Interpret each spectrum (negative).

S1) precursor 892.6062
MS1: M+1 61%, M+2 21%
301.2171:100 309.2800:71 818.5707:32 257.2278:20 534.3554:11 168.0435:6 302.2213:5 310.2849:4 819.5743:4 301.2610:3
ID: phosphatidylcholine; PC 20:1_20:5; C48H84NO8P; [M+CH3COO]-. Double-bond positions are not determined. Retention 704 s. Collision energy 30.
Assigned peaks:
818.5707: C47H81NO8P- (C3H6O2 lost)
534.3554: C27H53NO7P-
309.2800: C20H37O2-
301.2171: C20H29O2-
257.2278: C19H29-
168.0435: C4H11NO4P-

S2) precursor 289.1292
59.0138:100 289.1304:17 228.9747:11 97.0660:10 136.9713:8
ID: Composition C13H21O7-; not identified further. (p = 0.97). Retention 704 s. Collision energy 30.
Assigned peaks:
289.1304: precursor
97.0660: C6H9O-
59.0138: C2H3O2-

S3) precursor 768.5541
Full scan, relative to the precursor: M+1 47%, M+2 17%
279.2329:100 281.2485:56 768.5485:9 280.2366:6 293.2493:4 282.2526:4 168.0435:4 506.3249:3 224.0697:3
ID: Ion C43H79NO8P-, likely [M-H]- of C43H80NO8P; structure open. (p = 0.99). Retention 704 s. Collision energy 30.
Candidates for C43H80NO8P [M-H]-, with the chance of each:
PE-NMe2(18:2(9Z,12Z)/18:1(9Z)), CCCCCC=CCC=CCCCCCCCC(=O)OCC(COP(=O)(O)OCCN(C)C)OC(=O)CCCCCCCC=CCCCCCCCC 0.14
PE-NMe2(18:1(9Z)/18:2(9Z,12Z)), CCCCCC=CCC=CCCCCCCCC(=O)OC(COC(=O)CCCCCCCC=CCCCCCCCC)COP(=O)(O)OCCN(C)C 0.03
none of these 0.83
Assigned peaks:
768.5485: precursor
293.2493: C19H33O2-
281.2485: C18H33O2-
279.2329: C18H31O2-

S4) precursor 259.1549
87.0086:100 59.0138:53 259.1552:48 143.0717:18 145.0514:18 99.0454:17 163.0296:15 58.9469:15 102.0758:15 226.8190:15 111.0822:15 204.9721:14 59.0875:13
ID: Composition C13H23O5-; not identified further. (p = 1.00). Retention 704 s. Collision energy 30.
Assigned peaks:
259.1552: precursor
145.0514: C6H9O4-
143.0717: C7H11O3-
111.0822: C7H11O-
99.0454: C5H7O2-
87.0086: C3H3O3-
59.0875: C4H11-
59.0138: C2H3O2-

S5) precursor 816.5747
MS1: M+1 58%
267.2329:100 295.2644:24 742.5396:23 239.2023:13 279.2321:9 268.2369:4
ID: Fragments are those of a phosphatidylcholine. Mass fits PC 17:1_17:1, C42H80NO8P, as [M+CH3COO]-. Retention 705 s. Collision energy 30.
Assigned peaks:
742.5396: C41H77NO8P- (C3H6O2 lost)
295.2644: C19H35O2-
279.2321: C18H31O2-
267.2329: C17H31O2-
239.2023: C15H27O2-

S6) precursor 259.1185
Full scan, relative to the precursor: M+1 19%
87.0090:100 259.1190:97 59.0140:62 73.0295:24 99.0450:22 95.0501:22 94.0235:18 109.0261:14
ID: Composition C12H19O6-; not identified further. (p = 1.00). Retention 705 s. Collision energy 30.
Assigned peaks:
259.1190: precursor
99.0450: C5H7O2-
95.0501: C6H7O-
87.0090: C3H3O3-
73.0295: C3H5O2-
59.0140: C2H3O2-

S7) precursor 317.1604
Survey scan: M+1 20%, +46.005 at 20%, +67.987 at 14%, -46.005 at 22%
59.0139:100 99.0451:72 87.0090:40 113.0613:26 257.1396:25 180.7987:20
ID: Composition C15H25O7-; not identified further. (p = 0.92). Retention 705 s. Collision energy 30.
Assigned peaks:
257.1396: C13H21O5- (C2H4O2 lost)
113.0613: C6H9O2-
99.0451: C5H7O2-
87.0090: C3H3O3-
59.0139: C2H3O2-

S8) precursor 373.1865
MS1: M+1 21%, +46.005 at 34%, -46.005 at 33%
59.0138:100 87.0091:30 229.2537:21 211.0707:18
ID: Composition C18H29O8-; not identified further. (p = 0.90). Retention 705 s. Collision energy 30.
Assigned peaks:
87.0091: C3H3O3-
59.0138: C2H3O2-

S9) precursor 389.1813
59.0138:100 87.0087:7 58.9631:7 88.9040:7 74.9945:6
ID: Composition C18H29O9-; not identified further. (p = 0.95). Retention 706 s. Collision energy 30.
Assigned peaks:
87.0087: C3H3O3-
59.0138: C2H3O2-

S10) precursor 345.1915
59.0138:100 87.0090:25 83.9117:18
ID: Composition C17H29O7-; not identified further. (p = 0.95). Retention 706 s. Collision energy 30.
Assigned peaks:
87.0090: C3H3O3-
59.0138: C2H3O2-

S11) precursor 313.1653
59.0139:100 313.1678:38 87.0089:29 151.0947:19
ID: Composition C16H25O6-; not identified further. (p = 0.97). Retention 706 s. Collision energy 30.
Assigned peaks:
313.1678: precursor
87.0089: C3H3O3-
59.0139: C2H3O2-

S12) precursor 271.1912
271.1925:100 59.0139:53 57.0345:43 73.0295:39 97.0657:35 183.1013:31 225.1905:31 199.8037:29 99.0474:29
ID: Composition C15H27O4-; not identified further. (p = 0.99). Retention 706 s. Collision energy 30.
Assigned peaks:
271.1925: precursor
97.0657: C6H9O-
73.0295: C3H5O2-
59.0139: C2H3O2-
57.0345: C3H5O-

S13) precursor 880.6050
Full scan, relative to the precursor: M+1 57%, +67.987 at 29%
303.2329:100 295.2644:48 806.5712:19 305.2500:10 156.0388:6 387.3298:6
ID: Level 3: PC 19:1_20:4 | C47H84NO8P | [M+CH3COO]-. Retention 707 s. Collision energy 30.
Assigned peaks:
806.5712: C46H81NO8P- (C3H6O2 lost)
303.2329: C20H31O2-
295.2644: C19H35O2-

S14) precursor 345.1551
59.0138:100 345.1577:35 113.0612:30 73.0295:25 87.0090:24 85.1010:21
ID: Composition C16H25O8-; not identified further. (p = 0.99). Retention 707 s. Collision energy 30.
Assigned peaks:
345.1577: precursor
113.0612: C6H9O2-
87.0090: C3H3O3-
73.0295: C3H5O2-
59.0138: C2H3O2-

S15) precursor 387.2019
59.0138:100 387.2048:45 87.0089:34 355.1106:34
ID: Composition C19H31O8-; not identified further. (p = 0.93). Retention 707 s. Collision energy 30.
Assigned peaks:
387.2048: precursor
87.0089: C3H3O3-
59.0138: C2H3O2-

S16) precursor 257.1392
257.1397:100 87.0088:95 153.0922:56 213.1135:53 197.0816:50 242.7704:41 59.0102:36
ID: Composition C13H21O5-; not identified further. (p = 0.98). Retention 707 s. Collision energy 30.
Assigned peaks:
257.1397: precursor
213.1135: C11H17O4- (C2H4O lost)
197.0816: C10H13O4- (C3H8O lost)
153.0922: C9H13O2-
87.0088: C3H3O3-

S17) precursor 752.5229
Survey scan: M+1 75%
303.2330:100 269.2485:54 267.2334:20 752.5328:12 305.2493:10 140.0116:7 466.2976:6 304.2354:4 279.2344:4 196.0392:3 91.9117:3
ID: Fragments are those of a phosphatidylethanolamine. Mass fits PE 17:0_20:4, C42H76NO8P, as [M-H]-. Chain lengths come from the fragments; sn-positions and double-bond positions are open. Retention 707 s. Collision energy 30.
Assigned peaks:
305.2493: C20H33O2-
303.2330: C20H31O2-
269.2485: C17H33O2-
267.2334: C17H31O2-
140.0116: C2H7NO4P-

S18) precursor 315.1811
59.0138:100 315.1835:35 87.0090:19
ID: Composition C16H27O6-; not identified further. (p = 0.99). Retention 708 s. Collision energy 30.
Assigned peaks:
315.1835: precursor
87.0090: C3H3O3-
59.0138: C2H3O2-

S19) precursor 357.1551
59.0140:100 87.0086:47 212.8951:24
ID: Composition C17H25O8-; not identified further. (p = 0.93). Retention 708 s. Collision energy 30.
Assigned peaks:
87.0086: C3H3O3-
59.0140: C2H3O2-

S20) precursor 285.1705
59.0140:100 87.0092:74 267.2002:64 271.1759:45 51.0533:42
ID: Composition C15H25O5-; not identified further. (p = 0.98). Retention 708 s. Collision energy 30.
Assigned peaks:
87.0092: C3H3O3-
59.0140: C2H3O2-

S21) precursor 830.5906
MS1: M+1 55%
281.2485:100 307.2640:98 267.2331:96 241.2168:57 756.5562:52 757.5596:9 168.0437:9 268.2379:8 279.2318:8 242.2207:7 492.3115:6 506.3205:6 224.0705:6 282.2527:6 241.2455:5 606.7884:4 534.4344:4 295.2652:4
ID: Lipid: PC 35:2 (C43H82NO8P, [M+CH3COO]-). Retention 708 s. Collision energy 30.
Assigned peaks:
756.5562: C42H79NO8P- (C3H6O2 lost)
307.2640: C20H35O2-
281.2485: C18H33O2-
267.2331: C17H31O2-
241.2168: C15H29O2-
168.0437: C4H11NO4P-

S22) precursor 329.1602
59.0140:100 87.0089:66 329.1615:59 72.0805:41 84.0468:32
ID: Composition C16H25O7-; not identified further. (p = 0.92). Retention 708 s. Collision energy 30.
Assigned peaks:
329.1615: precursor
87.0089: C3H3O3-
59.0140: C2H3O2-

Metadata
Organism: Caenorhabditis elegans
MS platform: Thermo Orbitrap ID-X Tribrid
Sample: medium: NGM plates with OP50, 51 mM NaCl; material: whole worms (day 1 adults); method: negative mode lipidomics, C18; genotype: wild type; time: day 1 adult; sample source: C.Elegans tissue
Study: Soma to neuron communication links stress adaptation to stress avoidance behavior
